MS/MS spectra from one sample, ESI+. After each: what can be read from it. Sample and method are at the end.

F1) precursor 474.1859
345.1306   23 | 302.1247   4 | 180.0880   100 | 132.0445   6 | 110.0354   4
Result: Unknown. Energy setting: 27.5.

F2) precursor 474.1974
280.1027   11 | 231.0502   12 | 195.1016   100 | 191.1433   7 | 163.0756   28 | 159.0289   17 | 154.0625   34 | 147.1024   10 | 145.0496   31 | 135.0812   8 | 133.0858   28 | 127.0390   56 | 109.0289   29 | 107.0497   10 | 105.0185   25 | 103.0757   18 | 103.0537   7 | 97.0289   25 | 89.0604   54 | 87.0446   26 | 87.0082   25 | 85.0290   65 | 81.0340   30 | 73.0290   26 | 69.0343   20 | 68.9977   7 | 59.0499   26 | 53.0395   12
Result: Main product ions: 195.1016 C11H15O3+, 85.0290 C4H5O2+. C21H32NO11+; most likely C21H28O11 as [M+NH4]+. No structure assigned. Estimated probability 0.99. Energy setting: 27.5.
Possible structures for C21H28O11 [M+NH4]+ (probability): C=CCc1cc(OC)c(OC2OC(COC(=O)CC(=O)OC)C(O)C(O)C2O)c(OC)c1 (in silico), p=19%; none of these, p=81%

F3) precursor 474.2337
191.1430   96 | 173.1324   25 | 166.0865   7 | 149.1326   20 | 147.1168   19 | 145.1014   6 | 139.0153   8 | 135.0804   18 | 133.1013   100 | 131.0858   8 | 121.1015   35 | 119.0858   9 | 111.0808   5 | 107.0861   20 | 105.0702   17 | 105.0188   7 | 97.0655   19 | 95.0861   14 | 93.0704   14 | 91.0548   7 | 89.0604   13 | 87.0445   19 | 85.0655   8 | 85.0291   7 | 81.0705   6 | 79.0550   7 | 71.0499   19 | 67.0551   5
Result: C22H36NO10+; most likely C22H32O10 as [M+NH4]+. No structure assigned. Estimated probability 0.97. Energy setting: 27.5.

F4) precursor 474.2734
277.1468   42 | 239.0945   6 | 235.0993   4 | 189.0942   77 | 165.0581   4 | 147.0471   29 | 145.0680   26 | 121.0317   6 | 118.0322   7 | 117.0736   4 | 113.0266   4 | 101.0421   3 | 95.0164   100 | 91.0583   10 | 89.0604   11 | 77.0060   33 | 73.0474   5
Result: Not annotated. Energy setting: 27.5.

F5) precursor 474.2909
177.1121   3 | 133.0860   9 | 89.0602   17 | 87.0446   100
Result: Fragment formulas: 133.0860 C6H13O3+, 89.0602 C4H9O2+, 87.0446 C4H7O2+. C20H44NO11+; most likely C20H40O11 as [M+NH4]+. No structure assigned. Class: Organooxygen compounds. Estimated probability 1.00. Energy setting: 27.5.
Possible structures for C20H40O11 [M+NH4]+ (probability): CC(=O)OCCOCCOCCOCCOCCOCCOCCOCCOCCO (in silico), p=23%; none of these, p=77%

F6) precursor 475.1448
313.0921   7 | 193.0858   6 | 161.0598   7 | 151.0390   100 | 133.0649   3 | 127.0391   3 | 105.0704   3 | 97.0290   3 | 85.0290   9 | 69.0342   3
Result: Assigned ions: 313.0921 C14H17O8+, 193.0858 C11H13O3+, 161.0598 C10H9O2+, 151.0390 C8H7O3+, 85.0290 C4H5O2+. The ion is C20H27O13+. Estimated probability 0.99. Energy setting: 27.5.

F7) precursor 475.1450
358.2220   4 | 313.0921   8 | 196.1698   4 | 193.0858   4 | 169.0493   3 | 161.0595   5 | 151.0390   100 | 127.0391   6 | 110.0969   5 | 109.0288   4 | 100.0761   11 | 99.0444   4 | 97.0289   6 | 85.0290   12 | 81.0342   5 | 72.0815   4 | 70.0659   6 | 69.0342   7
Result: The ion is C20H27O13+. Estimated probability 0.99. Energy setting: 27.5.

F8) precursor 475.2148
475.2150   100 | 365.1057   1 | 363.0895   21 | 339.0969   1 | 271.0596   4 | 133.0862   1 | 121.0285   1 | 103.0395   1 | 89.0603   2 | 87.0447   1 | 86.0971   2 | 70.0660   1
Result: Fragments: 365.1057 C12H22NaO11+, 363.0895 C12H20NaO11+, 133.0862 C6H13O3+, 103.0395 C4H7O3+, 89.0603 C4H9O2+, 87.0447 C4H7O2+. C20H36NaO11+; most likely C20H36O11 as [M+Na]+. No structure assigned. Class: Fatty Acyls. Estimated probability 0.92. Energy setting: 27.5.
Possible structures for C20H36O11 [M+Na]+ (probability): C=CC(CCCCC)OC1OC(COC2OC(CO)C(O)C(O)C2O)C(O)C(O)C1O, p=36%; none of these, p=64%

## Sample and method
Source given for the study: Scutellaria barbata
MS platform: Q Exactive
Dataset: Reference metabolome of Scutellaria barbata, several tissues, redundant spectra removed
